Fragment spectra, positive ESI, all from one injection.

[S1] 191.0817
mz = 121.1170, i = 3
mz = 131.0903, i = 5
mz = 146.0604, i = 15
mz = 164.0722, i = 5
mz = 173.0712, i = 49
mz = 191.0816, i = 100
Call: Ion C10H11N2O2+, likely [M+H]+ of C10H10N2O2; structure open. Estimated probability 0.94. It comes off at 28 s.
Assigned peaks: 146.0604 = C9H8NO+ (CH3NO lost) | 173.0712 = C10H9N2O+ (H2O lost) | 191.0816 = precursor
Ranked candidates for C10H10N2O2 [M+H]+: Procodazole, O=C(O)CCc1nc2ccccc2[nH]1 (32%) | not listed (68%)

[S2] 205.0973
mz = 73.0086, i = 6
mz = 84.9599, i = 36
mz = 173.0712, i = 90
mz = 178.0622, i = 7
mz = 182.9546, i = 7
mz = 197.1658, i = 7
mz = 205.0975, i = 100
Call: Ion C11H13N2O2+, likely [M+H]+ of C11H12N2O2; structure open. Estimated probability 0.92. It comes off at 138 s.
Assigned peaks: 173.0712 = C10H9N2O+ (CH4O lost) | 205.0975 = precursor

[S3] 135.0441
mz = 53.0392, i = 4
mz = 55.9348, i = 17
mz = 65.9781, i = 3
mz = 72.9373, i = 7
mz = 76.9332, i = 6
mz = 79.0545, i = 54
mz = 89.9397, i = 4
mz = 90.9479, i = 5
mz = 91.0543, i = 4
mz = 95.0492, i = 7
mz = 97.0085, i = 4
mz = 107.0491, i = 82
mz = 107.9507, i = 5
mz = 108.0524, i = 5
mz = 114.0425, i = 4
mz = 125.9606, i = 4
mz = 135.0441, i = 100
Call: Composition C8H7O2+; not identified further. Estimated probability 1.00. It comes off at 146 s.
Assigned peaks: 53.0392 = C4H5+ (C4H2O2 lost) | 79.0545 = C6H7+ (C2O2 lost) | 91.0543 = C7H7+ (CO2 lost) | 107.0491 = C7H7O+ (CO lost) | 135.0441 = precursor
Ranked candidates for C8H8O3 [M+H-H2O]+: Mandelic acid, O=C(O)C(O)c1ccccc1 (37%) | not listed (63%)

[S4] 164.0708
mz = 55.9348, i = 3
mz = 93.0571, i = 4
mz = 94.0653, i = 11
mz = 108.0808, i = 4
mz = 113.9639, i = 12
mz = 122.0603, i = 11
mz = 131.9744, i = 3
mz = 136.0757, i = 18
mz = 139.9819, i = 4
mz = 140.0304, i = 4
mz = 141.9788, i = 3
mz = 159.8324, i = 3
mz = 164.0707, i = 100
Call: Composition C9H10NO2+; not identified further. Estimated probability 0.95. It comes off at 158 s.
Assigned peaks: 93.0571 = C6H7N+• | 94.0653 = C6H8N+ (C3H2O2 lost) | 108.0808 = C7H10N+ (C2O2 lost) | 122.0603 = C7H8NO+ (C2H2O lost) | 136.0757 = C8H10NO+ (CO lost) | 164.0707 = precursor

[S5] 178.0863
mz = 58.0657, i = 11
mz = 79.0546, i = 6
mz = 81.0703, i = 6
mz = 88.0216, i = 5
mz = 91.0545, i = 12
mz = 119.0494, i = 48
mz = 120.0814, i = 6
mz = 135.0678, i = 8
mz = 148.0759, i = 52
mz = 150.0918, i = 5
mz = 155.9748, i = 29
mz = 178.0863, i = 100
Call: Composition C10H12NO2+; not identified further. Estimated probability 0.94. It comes off at 259 s.
Assigned peaks: 58.0657 = C3H8N+ (C7H4O2 lost) | 79.0546 = C6H7+ (C4H5NO2 lost) | 81.0703 = C6H9+ (C4H3NO2 lost) | 91.0545 = C7H7+ (C3H5NO2 lost) | 119.0494 = C8H7O+ (C2H5NO lost) | 120.0814 = C8H10N+ (C2H2O2 lost) | 135.0678 = C8H9NO+• | 148.0759 = C9H10NO+ (CH2O lost) | 150.0918 = C9H12NO+ (CO lost) | 178.0863 = precursor

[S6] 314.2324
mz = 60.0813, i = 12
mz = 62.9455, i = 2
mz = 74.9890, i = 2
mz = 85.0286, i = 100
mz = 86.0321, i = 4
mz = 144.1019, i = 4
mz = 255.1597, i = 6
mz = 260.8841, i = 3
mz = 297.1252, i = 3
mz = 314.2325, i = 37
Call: acylcarnitine; CAR 10:1; C17H31NO4; [M+H]+. It comes off at 262 s.
Assigned peaks: 60.0813 = C3H10N+ | 85.0286 = C4H5O2+ | 144.1019 = C7H14NO2+ (C10H18O2 lost) | 255.1597 = C14H23O4+ (C3H9N lost) | 314.2325 = precursor

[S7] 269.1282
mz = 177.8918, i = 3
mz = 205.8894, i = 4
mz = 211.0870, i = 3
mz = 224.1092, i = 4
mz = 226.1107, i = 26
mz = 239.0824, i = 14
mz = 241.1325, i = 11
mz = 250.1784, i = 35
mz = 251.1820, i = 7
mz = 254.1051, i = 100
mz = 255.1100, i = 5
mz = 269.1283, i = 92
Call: Ion C16H17N2O2+, likely [M+H]+ of C16H16N2O2; structure open. Estimated probability 0.91. It comes off at 283 s.
Assigned peaks: 226.1107 = C14H14N2O+• | 239.0824 = C14H11N2O2+ (C2H6 lost) | 254.1051 = C15H14N2O2+• | 269.1283 = precursor
Ranked candidates for C16H16N2O2 [M+H]+: C=C1C=C(C)c2cc3c(C)cc(O)nc3c(O)c2N1C (14%) | CC1=CC(C)N2C(=O)C3=C4C(C)=CC(C)N4C(=O)C3=C12 (8%) | CC1=C(C)CC2=C(C1)C(=O)c1nc(C)c(C)nc1C2=O (8%) | CC1(C)C(=O)Nc2cc3c4c([nH]c3cc21)C(=O)CCC4 (in silico) (3%) | not listed (67%)

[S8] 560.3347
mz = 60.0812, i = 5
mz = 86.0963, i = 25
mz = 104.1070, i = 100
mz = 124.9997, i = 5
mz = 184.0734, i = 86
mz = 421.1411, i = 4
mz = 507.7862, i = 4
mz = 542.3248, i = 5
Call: Composition C28H51NO8P+; not identified further. Another ion of the same compound would help confirm this. Estimated probability 0.92. It comes off at 304 s.
Assigned peaks: 60.0812 = C3H10N+ | 86.0963 = C5H12N+ | 104.1070 = C5H14NO+ | 124.9997 = C2H6O4P+ | 184.0734 = C5H15NO4P+ | 542.3248 = C28H49NO7P+ (H2O lost)

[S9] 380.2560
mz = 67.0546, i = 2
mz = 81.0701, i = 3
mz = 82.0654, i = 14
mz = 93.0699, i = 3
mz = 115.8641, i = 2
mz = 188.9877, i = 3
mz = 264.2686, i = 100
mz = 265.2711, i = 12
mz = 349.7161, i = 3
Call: C18H38NO5P, seen as [M+H]+: SPBP 18:1;O2. Class: sphingoid base phosphate. It comes off at 335 s.
Assigned peaks: 67.0546 = C5H7+ | 81.0701 = C6H9+ | 82.0654 = C5H8N+ | 93.0699 = C7H9+

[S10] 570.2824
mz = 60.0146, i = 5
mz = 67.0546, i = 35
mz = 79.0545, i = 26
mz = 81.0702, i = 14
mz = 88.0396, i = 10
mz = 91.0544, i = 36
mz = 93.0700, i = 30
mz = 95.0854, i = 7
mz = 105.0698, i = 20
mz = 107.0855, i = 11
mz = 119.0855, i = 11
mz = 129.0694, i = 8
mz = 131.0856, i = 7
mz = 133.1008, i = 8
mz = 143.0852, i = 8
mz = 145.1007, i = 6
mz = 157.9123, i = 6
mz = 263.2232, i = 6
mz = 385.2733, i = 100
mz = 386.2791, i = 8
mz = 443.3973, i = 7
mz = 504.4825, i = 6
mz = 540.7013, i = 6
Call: Composition C28H45NO9P+; not identified further. Class: Glycerophospholipids. Estimated probability 1.00. It comes off at 353 s.
Assigned peaks: 67.0546 = C5H7+ | 79.0545 = C6H7+ | 81.0702 = C6H9+ | 88.0396 = C3H6NO2+ | 91.0544 = C7H7+ | 93.0700 = C7H9+ | 95.0854 = C7H11+ | 105.0698 = C8H9+ | 107.0855 = C8H11+ | 119.0855 = C9H11+ | 129.0694 = C10H9+ | 131.0856 = C10H11+ | 133.1008 = C10H13+ | 143.0852 = C11H11+ | 145.1007 = C11H13+ | 385.2733 = C25H37O3+ (C3H8NO6P lost)

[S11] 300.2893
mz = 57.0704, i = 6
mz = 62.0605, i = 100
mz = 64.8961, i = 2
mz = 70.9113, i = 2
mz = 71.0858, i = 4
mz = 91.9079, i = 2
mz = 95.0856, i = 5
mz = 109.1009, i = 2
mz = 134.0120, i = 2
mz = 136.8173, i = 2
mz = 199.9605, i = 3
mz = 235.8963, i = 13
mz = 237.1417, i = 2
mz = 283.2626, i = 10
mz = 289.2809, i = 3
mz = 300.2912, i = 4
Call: N-acylethanolamine; NAE 16:0; C18H37NO2; [M+H]+. Branching and the place of the chain on the backbone are not determined. It comes off at 435 s.
Assigned peaks: 57.0704 = C4H9+ | 62.0605 = C2H8NO+ | 95.0856 = C7H11+ | 283.2626 = C18H35O2+ (NH3 lost) | 300.2912 = precursor

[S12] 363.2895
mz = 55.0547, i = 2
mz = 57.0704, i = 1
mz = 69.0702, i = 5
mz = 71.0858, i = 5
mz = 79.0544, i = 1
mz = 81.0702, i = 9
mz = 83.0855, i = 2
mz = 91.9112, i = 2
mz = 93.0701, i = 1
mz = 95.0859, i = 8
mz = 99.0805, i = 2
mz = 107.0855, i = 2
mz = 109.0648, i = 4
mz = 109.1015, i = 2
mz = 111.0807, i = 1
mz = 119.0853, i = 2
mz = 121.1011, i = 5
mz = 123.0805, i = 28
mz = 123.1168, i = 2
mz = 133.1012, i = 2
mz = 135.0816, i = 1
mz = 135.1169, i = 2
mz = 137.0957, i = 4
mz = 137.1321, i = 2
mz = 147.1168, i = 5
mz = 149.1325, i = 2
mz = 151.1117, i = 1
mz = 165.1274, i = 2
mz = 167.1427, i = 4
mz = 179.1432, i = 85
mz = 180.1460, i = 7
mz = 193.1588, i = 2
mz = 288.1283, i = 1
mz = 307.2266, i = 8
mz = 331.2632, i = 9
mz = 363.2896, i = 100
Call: Ion C23H39O3+, likely [M+H]+ of C23H38O3; structure open. Class: Fatty Acyls. Estimated probability 0.91. It comes off at 480 s.
Assigned peaks: 69.0702 = C5H9+ | 71.0858 = C5H11+ | 81.0702 = C6H9+ | 95.0859 = C7H11+ | 109.0648 = C7H9O+ | 121.1011 = C9H13+ | 123.0805 = C8H11O+ | 137.0957 = C9H13O+ | 147.1168 = C11H15+ | 167.1427 = C11H19O+ (C12H20O2 lost) | 179.1432 = C12H19O+ (C11H20O2 lost) | 307.2266 = C19H31O3+ (C4H8 lost) | 331.2632 = C22H35O2+ (CH4O lost) | 363.2896 = precursor
Ranked candidates for C23H38O3 [M+H]+: methyl 11-(3,4-dimethyl-5-pentylfuran-2-yl)undec-10-enoate, CCCCCc1oc(C=CCCCCCCCCC(=O)OC)c(C)c1C (56%) | not listed (44%)

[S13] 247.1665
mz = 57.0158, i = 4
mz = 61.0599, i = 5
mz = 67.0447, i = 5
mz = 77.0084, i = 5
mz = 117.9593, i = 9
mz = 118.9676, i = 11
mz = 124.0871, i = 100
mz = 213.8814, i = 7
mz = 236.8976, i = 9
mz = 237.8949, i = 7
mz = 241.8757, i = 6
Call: Composition C12H19N6+; not identified further. Estimated probability 0.97. It comes off at 486 s.
Assigned peaks: 124.0871 = C6H10N3+ (C6H9N3 lost)

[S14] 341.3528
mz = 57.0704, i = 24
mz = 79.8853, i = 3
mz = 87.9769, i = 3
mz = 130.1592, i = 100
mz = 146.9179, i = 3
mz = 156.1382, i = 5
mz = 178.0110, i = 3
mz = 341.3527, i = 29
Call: Ion C21H45N2O+, likely [M+H]+ of C21H44N2O; structure open. Class: Organic carbonic acids and derivatives. Estimated probability 0.98. It comes off at 520 s.
Assigned peaks: 57.0704 = C4H9+ | 130.1592 = C8H20N+ | 156.1382 = C9H18NO+ (C12H27N lost) | 341.3527 = precursor
Ranked candidates for C21H44N2O [M+H]+: 1,1-dibutyl-3-dodecylurea, CCCCCCCCCCCCNC(=O)N(CCCC)CCCC (48%) | not listed (52%)

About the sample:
Source: Mus musculus
Instrument: Q Exactive
Preparation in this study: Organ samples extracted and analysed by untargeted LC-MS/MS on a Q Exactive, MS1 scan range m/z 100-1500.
Sex: female
Material: blood
Project: ABX 3D Mouse Plates 22-28
